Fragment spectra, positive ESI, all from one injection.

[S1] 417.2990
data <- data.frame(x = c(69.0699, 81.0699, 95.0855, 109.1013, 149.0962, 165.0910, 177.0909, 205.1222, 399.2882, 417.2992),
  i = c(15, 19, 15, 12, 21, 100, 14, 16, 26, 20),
  label = c("C5H9+", "C6H9+", "C7H11+", "C8H13+", "C10H13O+", "C10H13O2+", "C11H13O2+", "C13H17O2+", "C26H39O3+ (loss of H2O)", "C26H41O4+ precursor"))
Composition C26H41O4+; not identified further. Estimated probability 1.00. Retention 8.5 min.

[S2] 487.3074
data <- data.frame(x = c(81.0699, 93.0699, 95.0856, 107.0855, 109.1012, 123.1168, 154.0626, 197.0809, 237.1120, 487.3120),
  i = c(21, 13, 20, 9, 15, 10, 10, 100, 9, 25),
  label = c("C6H9+", "C7H9+", "C7H11+", "C8H11+", "C8H13+", "C9H15+", "C8H10O3+•", "C10H13O4+", "C13H17O4+", NA))
Composition C29H43O6+; not identified further. Estimated probability 0.99. Retention 8.5 min.

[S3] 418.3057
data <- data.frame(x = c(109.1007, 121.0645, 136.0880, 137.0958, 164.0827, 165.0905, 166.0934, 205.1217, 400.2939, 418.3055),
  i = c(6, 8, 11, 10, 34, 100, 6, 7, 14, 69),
  label = c("C8H13+", "C8H9O+", "C9H12O+•", "C9H13O+", "C10H12O2+•", "C10H13O2+", NA, "C13H17O2+", "C24H38N3O2+ (loss of H2O)", "C24H40N3O3+ precursor"))
C24H40N3O3+ fits the precursor and fragments; [M+H]+ of C24H39N3O3. Structure not assigned. Retention 8.5 min.

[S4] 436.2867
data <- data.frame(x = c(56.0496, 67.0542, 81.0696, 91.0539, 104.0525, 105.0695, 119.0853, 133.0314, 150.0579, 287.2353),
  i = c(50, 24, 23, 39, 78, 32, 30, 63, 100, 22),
  label = c("C3H6N+", "C5H7+", "C6H9+", "C7H7+", "C4H10NS+", "C8H9+", "C9H11+", "C5H9O2S+", "C5H12NO2S+", NA))
Ion C25H42NO3S+, likely [M+H]+ of C25H41NO3S; structure open. Estimated probability 0.97. Retention 8.5 min.

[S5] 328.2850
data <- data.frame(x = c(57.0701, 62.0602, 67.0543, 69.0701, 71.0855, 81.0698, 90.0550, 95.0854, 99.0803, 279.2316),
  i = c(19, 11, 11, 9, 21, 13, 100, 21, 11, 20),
  label = c("C4H9+", NA, "C5H7+", "C5H9+", "C5H11+", "C6H9+", "C3H8NO2+", "C7H11+", NA, NA))
Tentative: Ala-C16:0 (C19H37NO3, [M+H]+), CCCCCCCCCCCCCCCC(=O)NC(C)C(=O)O, or a close isomer. Branching and double-bond position are not determined by this spectrum. Retention 8.6 min.

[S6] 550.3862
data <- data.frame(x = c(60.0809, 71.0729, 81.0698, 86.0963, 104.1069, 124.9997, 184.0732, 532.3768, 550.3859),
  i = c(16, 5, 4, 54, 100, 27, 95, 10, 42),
  label = c("C3H10N+", NA, "C6H9+", "C5H12N+", "C5H14NO+", "C2H6O4P+", "C5H15NO4P+", "C28H55NO6P+ (loss of H2O)", "C28H57NO7P+ precursor"))
lysophosphatidylcholine; LPC 20:1; C28H56NO7P; [M+H]+. Retention 8.4 min.

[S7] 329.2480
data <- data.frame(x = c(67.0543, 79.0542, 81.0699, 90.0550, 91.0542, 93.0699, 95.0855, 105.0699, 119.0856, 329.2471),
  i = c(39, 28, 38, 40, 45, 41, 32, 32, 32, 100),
  label = c("C5H7+", "C6H7+", "C6H9+", NA, "C7H7+", "C7H9+", "C7H11+", "C8H9+", "C9H11+", "C22H33O2+ precursor"))
Composition C22H33O2+; not identified further. Estimated probability 1.00. Retention 8.6 min.

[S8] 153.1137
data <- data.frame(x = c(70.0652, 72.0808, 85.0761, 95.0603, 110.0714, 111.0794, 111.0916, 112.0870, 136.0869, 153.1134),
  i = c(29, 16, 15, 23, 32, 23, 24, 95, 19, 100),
  label = c("C4H8N+ (loss of C3H5N3)", "C4H10N+ (loss of C3H3N3)", "C4H9N2+ (loss of C3H4N2)", "C5H7N2+ (loss of C2H6N2)", "C5H8N3+ (loss of C2H5N)", NA, "C6H11N2+ (loss of CH2N2)", "C5H10N3+ (loss of C2H3N)", "C7H10N3+ (loss of NH3)", "C7H13N4+ precursor"))
Composition C7H13N4+; not identified further. Estimated probability 1.00. Retention 8.5 min.

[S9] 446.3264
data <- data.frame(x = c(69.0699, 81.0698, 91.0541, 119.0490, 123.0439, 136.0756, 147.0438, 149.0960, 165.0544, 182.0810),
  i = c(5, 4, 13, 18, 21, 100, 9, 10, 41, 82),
  label = c("C5H9+", "C6H9+", "C7H7+", "C8H7O+", "C7H7O2+", "C8H10NO+", "C9H7O2+", "C10H13O+", "C9H9O3+", "C9H12NO3+"))
Composition C27H44NO4+; not identified further. Likely class: Carboxylic acids and derivatives. Estimated probability 1.00. Retention 8.4 min.

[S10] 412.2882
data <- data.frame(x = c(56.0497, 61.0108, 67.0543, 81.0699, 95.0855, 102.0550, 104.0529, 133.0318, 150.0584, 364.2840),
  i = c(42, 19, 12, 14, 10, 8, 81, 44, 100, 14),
  label = c("C3H6N+", "C2H5S+", "C5H7+", "C6H9+", "C7H11+", "C4H8NO2+", "C4H10NS+", "C5H9O2S+", "C5H12NO2S+", "C22H38NO3+ (loss of CH4S)"))
Lipid FA 18:2 amide of methionine (C23H41NO3S, [M+H]+), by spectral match. Retention 8.5 min.

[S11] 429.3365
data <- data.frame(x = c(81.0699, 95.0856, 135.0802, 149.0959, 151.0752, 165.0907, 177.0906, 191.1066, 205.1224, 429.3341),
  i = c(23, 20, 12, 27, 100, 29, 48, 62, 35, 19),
  label = c("C6H9+", "C7H11+", "C9H11O+", "C10H13O+", "C9H11O2+", "C10H13O2+", "C11H13O2+", "C12H15O2+", "C13H17O2+", "C28H45O3+ precursor"))
Composition C28H45O3+; not identified further. Estimated probability 0.99. Retention 8.4 min.

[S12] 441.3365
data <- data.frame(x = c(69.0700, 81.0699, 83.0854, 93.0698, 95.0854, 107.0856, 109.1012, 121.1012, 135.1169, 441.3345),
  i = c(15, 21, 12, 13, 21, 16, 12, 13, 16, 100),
  label = c("C5H9+", "C6H9+", "C6H11+", "C7H9+", "C7H11+", "C8H11+", "C8H13+", "C9H13+", "C10H15+", "C29H45O3+ precursor"))
Composition C29H45O3+; not identified further. Estimated probability 1.00. Retention 8.6 min.

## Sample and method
Source: Mus musculus
MS platform: Q Exactive
Study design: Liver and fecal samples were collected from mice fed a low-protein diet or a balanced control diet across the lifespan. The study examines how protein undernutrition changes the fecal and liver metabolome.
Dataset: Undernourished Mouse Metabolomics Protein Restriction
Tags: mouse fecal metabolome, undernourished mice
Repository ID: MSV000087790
